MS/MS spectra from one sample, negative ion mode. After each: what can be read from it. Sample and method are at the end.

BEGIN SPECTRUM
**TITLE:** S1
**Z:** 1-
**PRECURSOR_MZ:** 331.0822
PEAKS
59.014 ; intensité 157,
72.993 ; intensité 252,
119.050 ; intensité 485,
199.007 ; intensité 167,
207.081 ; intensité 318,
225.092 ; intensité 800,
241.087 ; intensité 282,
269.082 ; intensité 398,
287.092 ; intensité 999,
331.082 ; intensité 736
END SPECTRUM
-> Likely formula C17H16O7 ([M-H]-, ion C17H15O7-). CE 27.5.
Peaks: 59.014: C2H3O2-; 72.993: C2HO3-; 119.050: C8H7O-; 225.092: C15H13O2-; 241.087: C15H13O3- (C2H2O4 lost); 269.082: C16H13O4- (CH2O3 lost); 287.092: C16H15O5- (CO2 lost); 331.082: C17H15O7- precursor

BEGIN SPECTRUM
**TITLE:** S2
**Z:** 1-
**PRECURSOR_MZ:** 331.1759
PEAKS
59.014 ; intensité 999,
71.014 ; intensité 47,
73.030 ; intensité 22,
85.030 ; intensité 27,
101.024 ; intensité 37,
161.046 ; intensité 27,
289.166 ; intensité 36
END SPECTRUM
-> Likely formula C16H28O7 ([M-H]-, ion C16H27O7-). CE 27.5.
Peaks: 59.014: C2H3O2-; 71.014: C3H3O2-

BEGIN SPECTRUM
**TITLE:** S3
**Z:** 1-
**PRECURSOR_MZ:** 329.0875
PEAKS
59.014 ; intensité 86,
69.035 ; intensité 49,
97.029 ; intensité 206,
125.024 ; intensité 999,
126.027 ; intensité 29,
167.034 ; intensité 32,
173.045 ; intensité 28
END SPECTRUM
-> Likely formula C14H18O9 ([M-H]-, ion C14H17O9-). Likely class: Organooxygen compounds. CE 27.5.
Peaks: 59.014: C2H3O2-; 69.035: C4H5O-; 97.029: C5H5O2-; 125.024: C6H5O3-

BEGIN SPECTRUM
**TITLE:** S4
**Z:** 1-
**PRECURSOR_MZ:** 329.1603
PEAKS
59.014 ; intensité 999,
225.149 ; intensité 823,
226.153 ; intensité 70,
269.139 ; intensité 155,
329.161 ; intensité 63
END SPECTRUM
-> Ion formula C16H25O7-; adduct and structure open. CE 27.5.
Peaks: 59.014: C2H3O2-; 225.149: C13H21O3-; 329.161: C16H25O7- precursor

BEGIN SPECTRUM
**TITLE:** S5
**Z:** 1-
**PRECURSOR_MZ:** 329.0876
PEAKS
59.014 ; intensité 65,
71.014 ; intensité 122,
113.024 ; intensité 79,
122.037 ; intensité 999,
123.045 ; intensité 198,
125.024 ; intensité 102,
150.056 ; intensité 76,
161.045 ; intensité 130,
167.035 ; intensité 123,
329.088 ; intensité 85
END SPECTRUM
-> Likely formula C14H18O9 ([M-H]-, ion C14H17O9-). Likely class: Organooxygen compounds. CE 27.5.
Peaks: 59.014: C2H3O2-; 71.014: C3H3O2-; 113.024: C5H5O3-; 122.037: C7H6O2-•; 123.045: C7H7O2-; 125.024: C6H5O3-; 161.045: C6H9O5-; 167.035: C8H7O4-; 329.088: C14H17O9- precursor

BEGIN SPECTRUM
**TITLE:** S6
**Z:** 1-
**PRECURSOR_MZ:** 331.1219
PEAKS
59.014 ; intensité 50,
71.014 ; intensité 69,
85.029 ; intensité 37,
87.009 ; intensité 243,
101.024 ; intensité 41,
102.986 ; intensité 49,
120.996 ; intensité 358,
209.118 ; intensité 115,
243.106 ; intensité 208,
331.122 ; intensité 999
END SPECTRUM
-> Ion formula C15H23O6S-; adduct and structure open. CE 27.5.
Peaks: 59.014: C2H3O2-; 71.014: C3H3O2-; 85.029: C4H5O2-; 87.009: C3H3O3-; 101.024: C4H5O3-; 102.986: C3H3O2S-; 120.996: C3H5O3S-; 209.118: C12H17O3-; 331.122: C15H23O6S- precursor

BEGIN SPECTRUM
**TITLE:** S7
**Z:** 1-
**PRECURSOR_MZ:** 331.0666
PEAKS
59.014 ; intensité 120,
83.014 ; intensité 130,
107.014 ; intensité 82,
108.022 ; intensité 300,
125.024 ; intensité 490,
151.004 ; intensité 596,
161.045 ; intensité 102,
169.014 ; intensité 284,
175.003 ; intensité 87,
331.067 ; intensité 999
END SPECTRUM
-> Likely formula C13H16O10 ([M-H]-, ion C13H15O10-). CE 27.5.
Peaks: 59.014: C2H3O2-; 83.014: C4H3O2-; 108.022: C6H4O2-•; 125.024: C6H5O3-; 161.045: C6H9O5-; 169.014: C7H5O5-; 331.067: C13H15O10- precursor

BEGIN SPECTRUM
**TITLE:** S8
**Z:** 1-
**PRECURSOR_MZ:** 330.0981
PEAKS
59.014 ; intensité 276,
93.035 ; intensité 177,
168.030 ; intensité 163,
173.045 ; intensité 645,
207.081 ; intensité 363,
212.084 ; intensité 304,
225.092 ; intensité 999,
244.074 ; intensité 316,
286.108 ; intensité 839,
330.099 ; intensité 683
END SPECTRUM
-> Likely formula C17H17NO6 ([M-H]-, ion C17H16NO6-). CE 27.5.
Peaks: 59.014: C2H3O2-; 93.035: C6H5O-; 168.030: C7H6NO4-; 173.045: C7H9O5-; 207.081: C15H11O-; 212.084: C14H12O2-•; 225.092: C15H13O2-; 286.108: C16H16NO4- (CO2 lost); 330.099: C17H16NO6- precursor
Structure candidates for C17H17NO6 [M-H]-, most likely first: NC(Cc1ccc(O)c(-c2cc(CC(=O)O)ccc2O)c1)C(=O)O (in silico), p=21%; something else, p=79%

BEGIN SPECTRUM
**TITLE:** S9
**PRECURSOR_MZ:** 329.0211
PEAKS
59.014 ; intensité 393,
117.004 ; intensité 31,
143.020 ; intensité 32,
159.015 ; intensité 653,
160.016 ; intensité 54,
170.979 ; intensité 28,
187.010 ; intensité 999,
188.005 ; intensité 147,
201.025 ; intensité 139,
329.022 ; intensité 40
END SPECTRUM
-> Not annotated. CE 27.5.

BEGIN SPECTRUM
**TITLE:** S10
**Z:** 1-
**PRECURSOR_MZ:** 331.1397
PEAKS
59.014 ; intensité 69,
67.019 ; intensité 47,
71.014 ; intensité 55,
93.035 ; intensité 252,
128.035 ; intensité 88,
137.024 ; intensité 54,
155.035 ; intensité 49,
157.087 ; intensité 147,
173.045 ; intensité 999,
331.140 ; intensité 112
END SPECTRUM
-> Likely formula C15H24O8 ([M-H]-, ion C15H23O8-). Likely class: Organooxygen compounds. CE 27.5.
Peaks: 59.014: C2H3O2-; 67.019: C4H3O-; 71.014: C3H3O2-; 93.035: C6H5O-; 137.024: C7H5O3-; 155.035: C7H7O4-; 157.087: C8H13O3-; 173.045: C7H9O5-; 331.140: C15H23O8- precursor

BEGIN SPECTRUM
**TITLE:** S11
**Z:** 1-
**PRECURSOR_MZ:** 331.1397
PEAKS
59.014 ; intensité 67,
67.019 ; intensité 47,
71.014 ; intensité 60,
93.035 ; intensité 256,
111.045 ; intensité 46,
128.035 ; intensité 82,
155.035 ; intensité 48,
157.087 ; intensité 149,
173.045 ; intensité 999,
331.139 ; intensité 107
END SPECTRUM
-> Likely formula C15H24O8 ([M-H]-, ion C15H23O8-). Likely class: Organooxygen compounds. CE 27.5.
Peaks: 59.014: C2H3O2-; 67.019: C4H3O-; 71.014: C3H3O2-; 93.035: C6H5O-; 111.045: C6H7O2-; 155.035: C7H7O4-; 157.087: C8H13O3-; 173.045: C7H9O5-; 331.139: C15H23O8- precursor

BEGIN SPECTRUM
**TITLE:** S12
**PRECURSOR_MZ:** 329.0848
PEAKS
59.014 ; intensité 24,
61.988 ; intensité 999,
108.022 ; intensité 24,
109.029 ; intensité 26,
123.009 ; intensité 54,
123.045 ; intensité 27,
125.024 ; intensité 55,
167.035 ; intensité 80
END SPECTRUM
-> Unknown. CE 27.5.

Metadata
Source given for the study: Calystegia hederacea
MS platform: Q Exactive
Title: Reference metabolome of Calystegia hederacea, several tissues, redundant spectra removed
